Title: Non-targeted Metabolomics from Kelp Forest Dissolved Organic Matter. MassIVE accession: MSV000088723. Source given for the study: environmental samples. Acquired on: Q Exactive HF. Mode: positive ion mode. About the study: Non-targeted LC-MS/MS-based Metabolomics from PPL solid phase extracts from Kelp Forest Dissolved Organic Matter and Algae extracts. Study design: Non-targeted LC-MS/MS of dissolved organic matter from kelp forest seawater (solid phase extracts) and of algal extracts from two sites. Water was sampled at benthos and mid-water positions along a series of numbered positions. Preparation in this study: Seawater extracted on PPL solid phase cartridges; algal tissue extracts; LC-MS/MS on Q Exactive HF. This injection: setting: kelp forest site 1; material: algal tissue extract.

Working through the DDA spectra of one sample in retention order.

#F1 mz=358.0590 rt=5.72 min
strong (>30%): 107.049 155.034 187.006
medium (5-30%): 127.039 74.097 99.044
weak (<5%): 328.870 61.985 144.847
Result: Level 4: C14H15NO8S | [M+H]+.
Annotated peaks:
- 99.044 C5H7O2+
- 107.049 C7H7O+
- 127.039 C6H7O3+
- 155.034 C7H7O4+
- 187.006 C7H7O4S+

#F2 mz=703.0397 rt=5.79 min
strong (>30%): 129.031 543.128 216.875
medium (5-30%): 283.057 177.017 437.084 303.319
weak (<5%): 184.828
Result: No annotation.

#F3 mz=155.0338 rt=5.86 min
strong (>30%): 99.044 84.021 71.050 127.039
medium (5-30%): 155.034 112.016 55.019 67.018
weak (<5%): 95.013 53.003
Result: The ion is C7H7O4+.
Annotated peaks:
- 55.019 C3H3O+
- 67.018 C4H3O+ loss of C3H4O3
- 71.050 C4H7O+ loss of C3O3
- 99.044 C5H7O2+ loss of C2O2
- 127.039 C6H7O3+ loss of CO
- 155.034 C7H7O4+ precursor

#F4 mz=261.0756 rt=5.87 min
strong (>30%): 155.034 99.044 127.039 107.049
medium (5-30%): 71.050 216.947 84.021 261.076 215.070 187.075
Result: The ion is C14H13O5+.
Annotated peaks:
- 71.050 C4H7O+
- 99.044 C5H7O2+
- 107.049 C7H7O+
- 127.039 C6H7O3+
- 155.034 C7H7O4+
- 187.075 C12H11O2+ loss of C2H2O3
- 215.070 C13H11O3+ loss of CH2O2
- 261.076 C14H13O5+ precursor

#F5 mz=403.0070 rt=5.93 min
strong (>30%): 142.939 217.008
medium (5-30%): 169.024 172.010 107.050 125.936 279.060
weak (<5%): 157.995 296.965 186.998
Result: Unassigned.

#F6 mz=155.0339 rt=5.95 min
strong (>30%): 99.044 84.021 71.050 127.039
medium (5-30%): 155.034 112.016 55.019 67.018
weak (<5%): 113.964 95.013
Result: The ion is C7H7O4+.
Annotated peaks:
- 55.019 C3H3O+
- 67.018 C4H3O+ loss of C3H4O3
- 71.050 C4H7O+ loss of C3O3
- 99.044 C5H7O2+ loss of C2O2
- 127.039 C6H7O3+ loss of CO
- 155.034 C7H7O4+ precursor

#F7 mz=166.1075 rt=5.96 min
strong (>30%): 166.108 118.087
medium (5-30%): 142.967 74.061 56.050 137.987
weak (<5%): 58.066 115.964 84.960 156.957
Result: The ion is C6H16NO4+.
Annotated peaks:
- 56.050 C3H6N+
- 58.066 C3H8N+
- 74.061 C3H8NO+ loss of C3H8O3
- 118.087 C5H12NO2+ loss of CH4O2
- 166.108 C6H16NO4+ precursor
Candidates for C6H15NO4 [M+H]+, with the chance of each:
- 45% 2-hydroxy-N,N-bis(2-hydroxyethyl)ethanamine oxide, [O-][N+](CCO)(CCO)CCO
- 55% not listed

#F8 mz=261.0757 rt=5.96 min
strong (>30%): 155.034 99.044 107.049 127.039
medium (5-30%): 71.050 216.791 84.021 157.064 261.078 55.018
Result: The ion is C14H13O5+.
Annotated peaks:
- 55.018 C3H3O+
- 71.050 C4H7O+
- 99.044 C5H7O2+
- 107.049 C7H7O+
- 127.039 C6H7O3+
- 155.034 C7H7O4+
- 261.078 C14H13O5+ precursor

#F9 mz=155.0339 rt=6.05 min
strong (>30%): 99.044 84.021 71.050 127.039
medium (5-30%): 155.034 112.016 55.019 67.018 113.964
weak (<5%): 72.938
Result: The ion is C7H7O4+.
Annotated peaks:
- 55.019 C3H3O+
- 67.018 C4H3O+ loss of C3H4O3
- 71.050 C4H7O+ loss of C3O3
- 99.044 C5H7O2+ loss of C2O2
- 127.039 C6H7O3+ loss of CO
- 155.034 C7H7O4+ precursor

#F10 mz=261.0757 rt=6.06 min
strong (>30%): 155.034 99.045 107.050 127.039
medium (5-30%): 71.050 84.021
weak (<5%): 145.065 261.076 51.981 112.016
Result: The ion is C14H13O5+.
Annotated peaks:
- 71.050 C4H7O+
- 99.045 C5H7O2+
- 107.050 C7H7O+
- 127.039 C6H7O3+
- 155.034 C7H7O4+
- 261.076 C14H13O5+ precursor

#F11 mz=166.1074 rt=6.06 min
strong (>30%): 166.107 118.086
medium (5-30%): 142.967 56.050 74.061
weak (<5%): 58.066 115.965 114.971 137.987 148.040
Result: The ion is C6H16NO4+.
Annotated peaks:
- 56.050 C3H6N+
- 58.066 C3H8N+
- 74.061 C3H8NO+ loss of C3H8O3
- 118.086 C5H12NO2+ loss of CH4O2
- 166.107 C6H16NO4+ precursor
Candidates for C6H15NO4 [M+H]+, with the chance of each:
- 45% 2-hydroxy-N,N-bis(2-hydroxyethyl)ethanamine oxide, [O-][N+](CCO)(CCO)CCO
- 55% not listed

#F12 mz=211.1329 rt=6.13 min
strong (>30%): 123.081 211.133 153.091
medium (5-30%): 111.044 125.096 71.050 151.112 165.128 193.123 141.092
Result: The ion is C12H19O3+.
Annotated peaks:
- 71.050 C4H7O+
- 111.044 C6H7O2+
- 123.081 C8H11O+ loss of C4H8O2
- 125.096 C8H13O+ loss of C4H6O2
- 141.092 C8H13O2+ loss of C4H6O
- 151.112 C10H15O+ loss of C2H4O2
- 153.091 C9H13O2+ loss of C3H6O
- 165.128 C11H17O+ loss of CH2O2
- 193.123 C12H17O2+ loss of H2O
- 211.133 C12H19O3+ precursor

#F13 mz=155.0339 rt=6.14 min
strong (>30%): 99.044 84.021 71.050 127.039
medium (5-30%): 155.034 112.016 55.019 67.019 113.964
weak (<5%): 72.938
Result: The ion is C7H7O4+.
Annotated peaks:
- 55.019 C3H3O+
- 67.019 C4H3O+ loss of C3H4O3
- 71.050 C4H7O+ loss of C3O3
- 99.044 C5H7O2+ loss of C2O2
- 127.039 C6H7O3+ loss of CO
- 155.034 C7H7O4+ precursor

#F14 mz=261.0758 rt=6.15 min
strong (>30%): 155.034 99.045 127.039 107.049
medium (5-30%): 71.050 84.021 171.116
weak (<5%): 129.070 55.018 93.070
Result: The ion is C14H13O5+.
Annotated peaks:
- 55.018 C3H3O+
- 71.050 C4H7O+
- 93.070 C7H9+
- 99.045 C5H7O2+
- 107.049 C7H7O+
- 127.039 C6H7O3+
- 129.070 C10H9+
- 155.034 C7H7O4+

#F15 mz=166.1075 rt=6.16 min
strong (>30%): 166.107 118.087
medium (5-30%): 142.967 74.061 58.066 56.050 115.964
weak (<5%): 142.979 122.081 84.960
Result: The ion is C6H16NO4+.
Annotated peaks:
- 56.050 C3H6N+
- 58.066 C3H8N+
- 74.061 C3H8NO+ loss of C3H8O3
- 118.087 C5H12NO2+ loss of CH4O2
- 122.081 C4H12NO3+ loss of C2H4O
- 166.107 C6H16NO4+ precursor
Candidates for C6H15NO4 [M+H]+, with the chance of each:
- 48% 2-hydroxy-N,N-bis(2-hydroxyethyl)ethanamine oxide, [O-][N+](CCO)(CCO)CCO
- 52% not listed

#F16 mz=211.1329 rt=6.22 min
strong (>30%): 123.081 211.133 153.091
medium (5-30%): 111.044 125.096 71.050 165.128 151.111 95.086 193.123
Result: The ion is C12H19O3+.
Annotated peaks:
- 71.050 C4H7O+
- 95.086 C7H11+
- 111.044 C6H7O2+
- 123.081 C8H11O+ loss of C4H8O2
- 125.096 C8H13O+ loss of C4H6O2
- 151.111 C10H15O+ loss of C2H4O2
- 153.091 C9H13O2+ loss of C3H6O
- 165.128 C11H17O+ loss of CH2O2
- 193.123 C12H17O2+ loss of H2O
- 211.133 C12H19O3+ precursor

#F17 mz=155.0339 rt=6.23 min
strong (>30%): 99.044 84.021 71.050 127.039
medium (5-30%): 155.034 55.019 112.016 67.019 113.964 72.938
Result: The ion is C7H7O4+.
Annotated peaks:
- 55.019 C3H3O+
- 67.019 C4H3O+ loss of C3H4O3
- 71.050 C4H7O+ loss of C3O3
- 99.044 C5H7O2+ loss of C2O2
- 127.039 C6H7O3+ loss of CO
- 155.034 C7H7O4+ precursor

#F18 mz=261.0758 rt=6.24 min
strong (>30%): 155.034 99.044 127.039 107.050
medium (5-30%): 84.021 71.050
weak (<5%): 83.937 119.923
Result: The ion is C14H13O5+.
Annotated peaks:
- 71.050 C4H7O+
- 99.044 C5H7O2+
- 107.050 C7H7O+
- 127.039 C6H7O3+
- 155.034 C7H7O4+

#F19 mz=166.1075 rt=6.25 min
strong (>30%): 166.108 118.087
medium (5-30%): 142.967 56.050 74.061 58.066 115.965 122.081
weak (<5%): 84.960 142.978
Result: The ion is C6H16NO4+.
Annotated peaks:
- 56.050 C3H6N+
- 58.066 C3H8N+
- 74.061 C3H8NO+ loss of C3H8O3
- 118.087 C5H12NO2+ loss of CH4O2
- 122.081 C4H12NO3+ loss of C2H4O
- 166.108 C6H16NO4+ precursor
Candidates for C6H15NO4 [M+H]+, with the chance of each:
- 48% 2-hydroxy-N,N-bis(2-hydroxyethyl)ethanamine oxide, [O-][N+](CCO)(CCO)CCO
- 52% not listed

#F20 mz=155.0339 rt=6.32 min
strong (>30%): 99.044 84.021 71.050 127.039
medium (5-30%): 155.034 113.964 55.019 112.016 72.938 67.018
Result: The ion is C7H7O4+.
Annotated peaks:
- 55.019 C3H3O+
- 67.018 C4H3O+ loss of C3H4O3
- 71.050 C4H7O+ loss of C3O3
- 99.044 C5H7O2+ loss of C2O2
- 127.039 C6H7O3+ loss of CO
- 155.034 C7H7O4+ precursor
